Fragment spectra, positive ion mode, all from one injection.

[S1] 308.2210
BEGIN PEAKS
#1 122.062,10
#2 122.083,2
#3 123.065,5
#4 136.076,16 C8H10NO+
#5 149.082,4
#6 150.094,3
#7 178.123,3
#8 179.129,12
#9 180.142,3
#10 183.105,2
#11 192.138,11 C12H18NO+
#12 206.152,3
#13 211.130,3
#14 262.215,19 C17H28NO+ loss of CH2O2
#15 263.219,6
#16 290.211,92 C18H28NO2+ loss of H2O
#17 291.212,17
#18 308.221,100 C18H30NO3+ (precursor)
END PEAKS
Likely formula C18H29NO3 ([M+H]+, ion C18H30NO3+). Confidence 0.97. It comes off at 4.2 min.

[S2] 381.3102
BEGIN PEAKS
#1 135.079,21 C9H11O+
#2 147.115,15 C11H15+
#3 149.062,16
#4 151.075,58 C9H11O2+
#5 163.075,59 C10H11O2+
#6 164.071,22 C9H10NO2+
#7 165.093,17
#8 175.108,17 C7H15N2O3+
#9 177.090,18 C11H13O2+
#10 196.168,38 C12H22NO+
#11 247.204,29 C17H27O+
#12 275.200,47
#13 292.227,39 C18H30NO2+ loss of C4H11NO
#14 346.273,100 C22H36NO2+ loss of H2O + NH3
#15 347.276,31
#16 363.300,57 C22H39N2O2+ loss of H2O
#17 364.296,14
#18 379.294,17
END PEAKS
Best ion formula, uncertain: C22H41N2O3+. Confidence 0.55. It comes off at 5.1 min.

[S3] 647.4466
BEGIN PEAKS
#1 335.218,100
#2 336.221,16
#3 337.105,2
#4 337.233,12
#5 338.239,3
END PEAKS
Composition C36H64NaO8+; not identified further. Confidence 0.98. It comes off at 5.8 min.

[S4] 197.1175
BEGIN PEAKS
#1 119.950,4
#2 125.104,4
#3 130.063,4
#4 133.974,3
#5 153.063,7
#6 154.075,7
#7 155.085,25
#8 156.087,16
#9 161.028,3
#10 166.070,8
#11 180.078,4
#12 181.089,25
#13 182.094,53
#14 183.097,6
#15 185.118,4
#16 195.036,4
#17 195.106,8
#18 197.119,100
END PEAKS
No annotation. It comes off at 4.1 min.

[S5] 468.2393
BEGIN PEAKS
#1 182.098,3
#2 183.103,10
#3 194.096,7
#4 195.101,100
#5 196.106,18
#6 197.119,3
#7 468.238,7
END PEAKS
No annotation. It comes off at 5.2 min.

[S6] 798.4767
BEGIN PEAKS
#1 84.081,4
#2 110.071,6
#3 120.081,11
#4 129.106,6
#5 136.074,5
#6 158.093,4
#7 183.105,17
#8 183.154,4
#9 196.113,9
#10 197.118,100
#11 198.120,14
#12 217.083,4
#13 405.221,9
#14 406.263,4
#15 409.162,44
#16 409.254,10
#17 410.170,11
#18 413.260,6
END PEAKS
Not annotated. It comes off at 5.5 min.

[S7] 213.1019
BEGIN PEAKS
#1 91.053,5 C7H7+
#2 103.050,6
#3 104.059,3
#4 117.057,6
#5 118.065,8 C8H8N+ loss of C5H5NO
#6 128.063,4
#7 130.066,6 C9H8N+ loss of C4H5NO
#8 143.071,5
#9 144.126,2
#10 157.075,24 C10H9N2+ loss of C3H4O
#11 158.096,2 C11H12N+ loss of C2HNO
#12 169.076,5 C11H9N2+ loss of C2H4O
#13 182.059,2 C12H8NO+ loss of CH5N
#14 185.108,30 C12H13N2+ loss of CO
#15 186.088,5 C12H12NO+ loss of HCN
#16 186.111,8
#17 195.090,5 C13H11N2+ loss of H2O
#18 213.102,100 C13H13N2O+ (precursor)
END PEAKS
Likely formula C13H12N2O ([M+H]+, ion C13H13N2O+). Confidence 0.81. It comes off at 3.5 min.

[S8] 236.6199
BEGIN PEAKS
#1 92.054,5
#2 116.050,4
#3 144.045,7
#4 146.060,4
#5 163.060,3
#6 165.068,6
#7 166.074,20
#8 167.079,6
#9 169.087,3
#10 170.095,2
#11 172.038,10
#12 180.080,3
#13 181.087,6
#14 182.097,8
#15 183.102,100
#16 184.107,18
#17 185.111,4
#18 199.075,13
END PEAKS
Unassigned. It comes off at 4.3 min.

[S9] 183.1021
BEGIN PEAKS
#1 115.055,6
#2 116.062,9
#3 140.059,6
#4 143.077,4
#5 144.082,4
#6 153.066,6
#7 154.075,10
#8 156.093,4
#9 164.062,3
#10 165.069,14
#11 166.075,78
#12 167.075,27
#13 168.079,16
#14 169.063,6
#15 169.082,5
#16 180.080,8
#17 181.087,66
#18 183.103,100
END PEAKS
Unassigned. It comes off at 4.1 min.

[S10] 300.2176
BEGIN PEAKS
#1 100.076,32 C5H10NO+
#2 107.048,2
#3 118.063,2
#4 128.070,100 C6H10NO2+
#5 129.071,2
#6 142.086,52 C7H12NO2+
#7 143.090,4
#8 167.083,2
#9 188.091,20 C8H14NO4+
#10 254.210,10 C15H28NO2+ loss of CH2O2
#11 255.213,2
END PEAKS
Likely formula C16H29NO4 ([M+H]+, ion C16H30NO4+). Confidence 0.96. It comes off at 4.5 min.
Candidates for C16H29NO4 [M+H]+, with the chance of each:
  4-(2-ethylhexoxy)-4-oxo-2-pyrrolidin-1-ylbutanoic acid, CCCCC(CC)COC(=O)CC(C(=O)O)N1CCCC1: 0.22
  CCCCC(CC)COC(=O)CCN1CCCC1C(=O)O (in silico): 0.08
  not listed: 0.70

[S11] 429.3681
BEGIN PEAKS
#1 84.081,33 C5H10N+
#2 95.087,4
#3 121.100,6 C9H13+
#4 129.102,53 C6H13N2O+
#5 130.086,100 C6H12NO2+
#6 131.086,12
#7 133.100,4
#8 143.074,4
#9 147.113,65 C6H15N2O2+
#10 149.131,6 C11H17+
#11 197.118,10
#12 199.146,5
#13 282.277,5
#14 348.323,5 C23H42NO+ loss of CH7NO3
#15 393.343,6 C24H45N2O2+ loss of 2 H2O
#16 411.358,85 C24H47N2O3+ loss of H2O
#17 412.360,22
#18 429.366,10 C24H49N2O4+ (precursor)
END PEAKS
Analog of 3-hydroxytetradecanoyl lysine (CCCCCCCCCCCC(O)CC(=O)NC(CCCCN)C(=O)O); mass difference +56.0626, +C4H8. So [M+H]+ of C24H48N2O4. The scaffold is a hypothesis. It comes off at 5.5 min.

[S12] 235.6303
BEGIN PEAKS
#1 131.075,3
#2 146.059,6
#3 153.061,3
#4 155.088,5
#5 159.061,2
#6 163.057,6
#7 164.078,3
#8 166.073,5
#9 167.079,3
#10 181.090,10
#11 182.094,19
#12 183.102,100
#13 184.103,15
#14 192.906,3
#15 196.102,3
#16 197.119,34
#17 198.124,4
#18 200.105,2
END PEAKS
Unassigned. It comes off at 5.7 min.

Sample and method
Organism or sample type: Mus musculus
MS platform: impact
Study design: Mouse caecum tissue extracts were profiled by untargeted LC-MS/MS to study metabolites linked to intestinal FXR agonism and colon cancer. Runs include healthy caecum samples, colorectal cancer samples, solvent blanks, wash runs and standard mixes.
Extract: methanol-water (1:1)
Method: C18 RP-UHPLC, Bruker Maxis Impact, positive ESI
Health: healthy
Material: caecum tissue
Study: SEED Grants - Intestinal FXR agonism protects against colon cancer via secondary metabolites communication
Keywords: SEED Grants, Mouse, GNPS, Metabolomics
